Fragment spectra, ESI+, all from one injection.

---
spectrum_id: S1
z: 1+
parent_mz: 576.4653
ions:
- [73.028, 17, "C3H5O2+"]
- [85.101, 13, "C6H13+"]
- [97.101, 9, "C7H13+"]
- [105.000, 100, "C3H5O2S+"]
- [111.116, 8, "C8H15+"]
- [123.011, 6, "C3H7O3S+"]
- [273.188, 14, "C15H29O2S+"]
- [291.198, 13, "C15H31O3S+"]
- [345.209, 28]
- [531.407, 77, "C30H59O5S+ (C2H7N lost)"]
Ion C32H66NO5S+, likely [M+NH4]+ of C32H62O5S; structure open. Class: Carboxylic acids and derivatives. Confidence 0.95. It comes off at 5.6 min. CE 35.

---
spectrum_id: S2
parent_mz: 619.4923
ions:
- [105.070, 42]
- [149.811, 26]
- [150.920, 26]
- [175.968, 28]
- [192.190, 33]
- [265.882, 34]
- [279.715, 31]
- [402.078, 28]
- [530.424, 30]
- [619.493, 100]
No confident match or formula. It comes off at 5.5 min. CE 35.

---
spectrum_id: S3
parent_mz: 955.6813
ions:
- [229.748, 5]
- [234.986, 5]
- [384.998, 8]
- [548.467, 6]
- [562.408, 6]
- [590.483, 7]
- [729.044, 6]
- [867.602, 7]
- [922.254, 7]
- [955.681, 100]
Not annotated. It comes off at 5.4 min. CE 35.

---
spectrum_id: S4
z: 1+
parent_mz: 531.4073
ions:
- [71.085, 12, "C5H11+"]
- [73.028, 17, "C3H5O2+"]
- [77.005, 7, "C2H5OS+"]
- [85.101, 10, "C6H13+"]
- [97.101, 10, "C7H13+"]
- [105.000, 100, "C3H5O2S+"]
- [123.011, 7, "C3H7O3S+"]
- [291.198, 7, "C15H31O3S+"]
- [345.209, 22, "C18H33O4S+"]
- [531.405, 11, "precursor"]
Composition C30H59O5S+; not identified further. Confidence 1.00. It comes off at 5.8 min. CE 35.

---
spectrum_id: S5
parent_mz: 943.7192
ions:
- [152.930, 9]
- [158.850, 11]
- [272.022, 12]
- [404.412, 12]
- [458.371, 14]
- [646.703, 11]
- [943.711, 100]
No confident match or formula. It comes off at 5.5 min. CE 35.

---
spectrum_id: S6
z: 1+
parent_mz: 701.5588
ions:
- [86.097, 8, "C5H12N+"]
- [125.000, 5, "C2H6O4P+"]
- [184.074, 100, "C12H10NO+"]
- [701.562, 5, "precursor"]
Lipid SM 34:2;O2 (C39H77N2O6P, [M+H]+); chains and positions are not fixed. Confidence 0.97. It comes off at 5.5 min. CE 35.

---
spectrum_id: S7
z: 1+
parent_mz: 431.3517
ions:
- [71.085, 8, "C5H11+"]
- [151.075, 26, "C9H11O2+"]
- [165.054, 10, "C9H9O3+"]
- [165.091, 13, "C10H13O2+"]
- [167.070, 100, "C9H11O3+"]
- [193.086, 10, "C11H13O3+"]
- [203.106, 11, "C13H15O2+"]
- [207.101, 20, "C12H15O3+"]
- [413.341, 9, "C28H45O2+ (H2O lost)"]
- [431.351, 81, "precursor"]
Composition C28H47O3+; not identified further. Confidence 0.99. It comes off at 5.6 min. CE 35.

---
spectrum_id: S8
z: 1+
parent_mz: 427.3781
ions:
- [69.070, 6, "C5H9+"]
- [71.085, 14, "C5H11+"]
- [81.070, 7, "C6H9+"]
- [93.070, 7, "C7H9+"]
- [97.101, 5, "C7H13+"]
- [121.101, 21, "C9H13+"]
- [139.111, 32, "C9H15O+"]
- [185.117, 14, "C10H17O3+"]
- [203.127, 100, "C10H19O4+"]
- [309.278, 11, "C20H37O2+"]
Ion C26H51O4+, likely [M+H]+ of C26H50O4; structure open. Confidence 0.95. It comes off at 5.4 min. CE 35.
Possible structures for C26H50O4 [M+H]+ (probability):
- bis (2ethylhexyl) sebacate, CCCCC(CC)COC(=O)CCCCCCCCC(=O)OCC(CC)CCCC (0.11)
- Dioctyl sebacate, CCCCCCCCOC(=O)CCCCCCCCC(=O)OCCCCCCCC (0.08)
- not listed (0.81)

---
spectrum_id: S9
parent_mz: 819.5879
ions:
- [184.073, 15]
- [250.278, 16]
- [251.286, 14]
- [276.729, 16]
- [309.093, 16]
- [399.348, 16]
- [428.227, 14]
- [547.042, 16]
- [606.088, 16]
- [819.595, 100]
No annotation. It comes off at 5.3 min. CE 35.

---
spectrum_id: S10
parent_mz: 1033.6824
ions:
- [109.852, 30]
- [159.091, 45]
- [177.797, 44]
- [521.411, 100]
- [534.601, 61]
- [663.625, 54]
Not annotated. It comes off at 5.6 min. CE 35.

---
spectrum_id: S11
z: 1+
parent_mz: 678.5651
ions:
- [81.070, 5, "C6H9+"]
- [121.101, 5, "C9H13+"]
- [135.117, 7, "C10H15+"]
- [179.143, 25, "C12H19O+"]
- [184.073, 50, "C9H12O4+•"]
- [185.077, 8]
- [277.216, 22, "C18H29O2+"]
- [339.289, 25, "C21H39O3+"]
- [351.253, 13, "C21H35O4+"]
- [615.498, 100, "C39H67O5+ (C2H9NO lost)"]
Formula C41H72O6 ([M+NH4]+), rings plus double bonds: 6. No structure assigned. It comes off at 5.7 min. CE 35.

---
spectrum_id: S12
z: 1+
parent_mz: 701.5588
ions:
- [86.097, 10, "C5H12N+"]
- [125.000, 6, "C2H6O4P+"]
- [184.074, 100, "C12H10NO+"]
- [701.563, 4, "precursor"]
Lipid SM 34:2;O2 (C39H77N2O6P, [M+H]+); chains and positions are not fixed. Confidence 0.97. It comes off at 5.6 min. CE 35.

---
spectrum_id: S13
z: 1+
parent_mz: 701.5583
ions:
- [86.097, 8, "C5H12N+"]
- [125.000, 5, "C2H6O4P+"]
- [184.074, 100, "C12H10NO+"]
Lipid SM 34:2;O2 (C39H77N2O6P, [M+H]+); chains and positions are not fixed. Confidence 0.97. It comes off at 5.3 min. CE 35.

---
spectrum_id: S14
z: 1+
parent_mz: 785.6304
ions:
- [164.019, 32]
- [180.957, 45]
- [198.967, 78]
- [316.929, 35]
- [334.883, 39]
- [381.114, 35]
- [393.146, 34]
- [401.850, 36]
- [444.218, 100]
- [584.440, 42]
No annotation. It comes off at 5.4 min. CE 35.

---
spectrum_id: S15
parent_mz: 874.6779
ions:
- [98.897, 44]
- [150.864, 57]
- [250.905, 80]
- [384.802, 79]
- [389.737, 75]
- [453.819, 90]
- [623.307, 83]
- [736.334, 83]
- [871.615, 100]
Unassigned. It comes off at 5.6 min. CE 35.

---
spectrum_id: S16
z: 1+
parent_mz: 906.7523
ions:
- [167.070, 53, "C9H11O3+"]
- [244.927, 30]
- [271.708, 26]
- [313.659, 28]
- [431.352, 100, "C28H47O3+"]
- [617.512, 37, "C39H69O5+"]
Composition C58H100NO6+; not identified further. Confidence 0.91. It comes off at 5.6 min. CE 35.

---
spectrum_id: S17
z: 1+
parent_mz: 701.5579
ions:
- [85.101, 6, "C6H13+"]
- [87.044, 6, "C4H7O2+"]
- [89.060, 38]
- [133.087, 27]
- [177.113, 10]
- [184.074, 100, "C12H10NO+"]
- [185.078, 31]
- [186.079, 13]
- [199.126, 5]
- [686.519, 5]
Lipid SM 34:2;O2 (C39H77N2O6P, [M+H]+); chains and positions are not fixed. Confidence 0.92. It comes off at 5.4 min. CE 35.

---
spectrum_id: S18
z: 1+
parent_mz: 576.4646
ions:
- [73.028, 12, "C3H5O2+"]
- [85.101, 11, "C6H13+"]
- [97.101, 10, "C7H13+"]
- [105.000, 91, "C3H5O2S+"]
- [111.116, 10, "C8H15+"]
- [123.011, 8, "C3H7O3S+"]
- [273.188, 18, "C15H29O2S+"]
- [291.198, 16, "C15H31O3S+"]
- [345.209, 41]
- [531.407, 100, "C30H59O5S+ (C2H7N lost)"]
Composition C32H66NO5S+; not identified further. Class: Carboxylic acids and derivatives. Confidence 0.96. It comes off at 5.7 min. CE 35.

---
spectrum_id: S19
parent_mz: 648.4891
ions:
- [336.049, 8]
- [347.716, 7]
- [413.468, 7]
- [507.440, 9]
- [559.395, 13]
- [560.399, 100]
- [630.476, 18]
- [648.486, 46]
Unknown. It comes off at 5.3 min. CE 35.

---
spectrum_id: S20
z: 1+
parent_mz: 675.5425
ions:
- [86.096, 7, "C5H12N+"]
- [124.999, 5, "C2H6O4P+"]
- [184.073, 100, "C5H15NO4P+"]
Ion C37H76N2O6P+, likely [M+H]+ of C37H75N2O6P; structure open. Confidence 0.96. It comes off at 5.3 min. CE 35.

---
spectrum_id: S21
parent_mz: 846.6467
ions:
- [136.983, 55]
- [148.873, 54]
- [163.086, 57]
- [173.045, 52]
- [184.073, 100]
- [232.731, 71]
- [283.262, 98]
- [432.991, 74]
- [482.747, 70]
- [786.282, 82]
No annotation. It comes off at 5.4 min. CE 35.

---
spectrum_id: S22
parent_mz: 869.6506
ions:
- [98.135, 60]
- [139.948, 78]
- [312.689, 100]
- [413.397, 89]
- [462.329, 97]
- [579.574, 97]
No annotation. It comes off at 5.3 min. CE 35.

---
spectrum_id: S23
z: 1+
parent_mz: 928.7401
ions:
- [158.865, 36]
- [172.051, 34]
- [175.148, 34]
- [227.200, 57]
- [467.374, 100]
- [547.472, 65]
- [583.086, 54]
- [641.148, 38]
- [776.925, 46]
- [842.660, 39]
No annotation. It comes off at 5.7 min. CE 35.

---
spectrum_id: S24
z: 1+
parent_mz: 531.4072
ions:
- [71.085, 13, "C5H11+"]
- [73.028, 17, "C3H5O2+"]
- [77.005, 6, "C2H5OS+"]
- [85.101, 12, "C6H13+"]
- [97.101, 8, "C7H13+"]
- [105.000, 100, "C3H5O2S+"]
- [111.116, 6, "C8H15+"]
- [123.010, 6, "C3H7O3S+"]
- [291.198, 9, "C15H31O3S+"]
- [345.208, 21, "C18H33O4S+"]
C30H58O5S, [M+H]+: C(CCCCCC(O)CCCCC)OC(=O)CCSCCC(=O)OCCCCCCCCCCCC or an isomer (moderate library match). Branching and double-bond position are not determined by this spectrum. It comes off at 5.8 min. CE 35.

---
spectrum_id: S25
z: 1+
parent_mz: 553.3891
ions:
- [89.059, 5]
- [263.197, 3, "C15H28NaO2+"]
- [313.180, 63, "C15H30NaO3S+"]
- [535.472, 3]
- [553.389, 100, "precursor"]
Ion C30H58NaO5S+, likely [M+Na]+ of C30H58O5S; structure open. Another ion of the same compound would help confirm this. Confidence 0.93. It comes off at 5.8 min. CE 35.

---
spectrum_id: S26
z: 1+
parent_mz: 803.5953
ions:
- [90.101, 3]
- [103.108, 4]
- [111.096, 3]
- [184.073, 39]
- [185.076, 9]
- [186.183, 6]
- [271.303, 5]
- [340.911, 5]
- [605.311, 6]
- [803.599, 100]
Unknown. It comes off at 5.4 min. CE 35.

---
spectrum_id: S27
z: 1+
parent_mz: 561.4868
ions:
- [81.070, 66, "C6H9+"]
- [83.085, 15, "C6H11+"]
- [93.069, 19, "C7H9+"]
- [95.085, 66, "C7H11+"]
- [109.101, 24, "C8H13+"]
- [123.116, 12, "C9H15+"]
- [151.147, 11, "C11H19+"]
- [173.132, 10, "C13H17+"]
- [279.231, 75, "C18H31O2+"]
- [561.486, 100, "precursor"]
Composition C36H65O4+; not identified further. Class: Fatty Acyls. Confidence 1.00. It comes off at 5.8 min. CE 35.

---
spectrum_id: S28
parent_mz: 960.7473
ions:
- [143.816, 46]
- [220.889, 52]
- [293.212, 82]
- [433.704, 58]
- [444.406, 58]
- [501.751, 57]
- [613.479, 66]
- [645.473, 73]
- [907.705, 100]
No annotation. It comes off at 5.3 min. CE 35.

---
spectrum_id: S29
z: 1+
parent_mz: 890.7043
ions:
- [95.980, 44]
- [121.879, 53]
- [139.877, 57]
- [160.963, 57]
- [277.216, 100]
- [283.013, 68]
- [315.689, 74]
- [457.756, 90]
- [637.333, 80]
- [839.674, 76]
Unknown. It comes off at 5.7 min. CE 35.

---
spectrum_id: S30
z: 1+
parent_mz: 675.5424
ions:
- [86.096, 9, "C5H12N+"]
- [125.000, 5, "C2H6O4P+"]
- [184.073, 100, "C5H15NO4P+"]
Ion C37H76N2O6P+, likely [M+H]+ of C37H75N2O6P; structure open. Confidence 0.96. It comes off at 5.4 min. CE 35.

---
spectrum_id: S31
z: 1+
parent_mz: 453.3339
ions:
- [89.059, 31]
- [103.039, 8, "C4H7O3+"]
- [133.086, 9]
- [149.852, 7]
- [187.036, 100, "C9H8NaO3+"]
- [239.148, 18]
- [240.152, 12]
- [242.219, 7]
- [259.873, 6]
- [453.334, 70, "precursor"]
Composition C28H46NaO3+; not identified further. Another ion of the same compound would help confirm this. Confidence 0.94. It comes off at 5.5 min. CE 35.

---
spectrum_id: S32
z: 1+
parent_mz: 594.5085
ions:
- [81.070, 36, "C6H9+"]
- [85.101, 28, "C6H13+"]
- [89.059, 100]
- [95.085, 26, "C7H11+"]
- [133.086, 61]
- [177.112, 29]
- [277.215, 71, "C18H29O2+"]
- [279.231, 94, "C18H31O2+"]
- [295.226, 24, "C18H31O3+"]
- [559.471, 47, "C36H63O4+ (H2O + NH3 lost)"]
Ion C36H68NO5+, likely [M+NH4]+ of C36H64O5; structure open. Confidence 0.95. It comes off at 5.3 min. CE 35.

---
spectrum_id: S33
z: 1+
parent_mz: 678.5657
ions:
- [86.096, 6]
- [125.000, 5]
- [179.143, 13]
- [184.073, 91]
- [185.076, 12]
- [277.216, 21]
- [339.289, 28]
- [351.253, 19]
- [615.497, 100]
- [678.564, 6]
Unassigned. It comes off at 5.7 min. CE 35.

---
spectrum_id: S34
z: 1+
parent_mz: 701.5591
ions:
- [86.097, 9, "C5H12N+"]
- [125.000, 7, "C2H6O4P+"]
- [184.074, 100, "C12H10NO+"]
- [701.561, 6, "precursor"]
Lipid SM 34:2;O2 (C39H77N2O6P, [M+H]+); chains and positions are not fixed. Confidence 0.97. It comes off at 5.6 min. CE 35.

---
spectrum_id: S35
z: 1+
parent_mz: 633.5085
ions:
- [81.070, 8, "C6H9+"]
- [93.070, 7, "C7H9+"]
- [95.085, 11, "C7H11+"]
- [121.101, 7, "C9H13+"]
- [179.143, 15, "C12H19O+"]
- [277.216, 31, "C18H29O2+"]
- [339.289, 27, "C21H39O3+"]
- [351.253, 28, "C21H35O4+"]
- [615.497, 100, "C39H67O5+ (H2O lost)"]
- [633.503, 8, "precursor"]
Composition C39H69O6+; not identified further. Confidence 0.99. It comes off at 5.7 min. CE 35.

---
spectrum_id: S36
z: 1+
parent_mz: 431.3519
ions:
- [71.085, 9, "C5H11+"]
- [137.059, 9, "C8H9O2+"]
- [151.075, 29, "C9H11O2+"]
- [165.054, 10, "C9H9O3+"]
- [165.091, 12, "C10H13O2+"]
- [167.070, 100, "C9H11O3+"]
- [193.086, 13, "C11H13O3+"]
- [203.106, 9, "C13H15O2+"]
- [207.101, 15, "C12H15O3+"]
- [431.351, 75, "precursor"]
Composition C28H47O3+; not identified further. Confidence 0.99. It comes off at 5.5 min. CE 35.

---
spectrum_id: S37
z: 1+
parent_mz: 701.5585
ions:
- [86.097, 9, "C5H12N+"]
- [125.000, 7, "C2H6O4P+"]
- [184.074, 100, "C12H10NO+"]
Lipid SM 34:2;O2 (C39H77N2O6P, [M+H]+); chains and positions are not fixed. Confidence 0.97. It comes off at 5.5 min. CE 35.

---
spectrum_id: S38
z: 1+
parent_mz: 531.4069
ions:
- [71.085, 13, "C5H11+"]
- [73.028, 16, "C3H5O2+"]
- [77.005, 6, "C2H5OS+"]
- [85.101, 10, "C6H13+"]
- [97.101, 7, "C7H13+"]
- [105.000, 100, "C3H5O2S+"]
- [111.116, 6, "C8H15+"]
- [273.188, 7, "C15H29O2S+"]
- [291.198, 6, "C15H31O3S+"]
- [345.209, 21, "C18H33O4S+"]
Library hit: CCCCCCCCCCCCOC(=O)CCSCCC(=O)OCCCCCCC(O)CCCCC; C30H58O5S; [M+H]+. The spectrum does not place double bonds or branches. It comes off at 5.6 min. CE 35.

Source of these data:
Acquired on: Obitrap ID-X Tribrid
Method: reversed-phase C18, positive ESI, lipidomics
Run type: pooled QC
Run details: material: Bone
Study: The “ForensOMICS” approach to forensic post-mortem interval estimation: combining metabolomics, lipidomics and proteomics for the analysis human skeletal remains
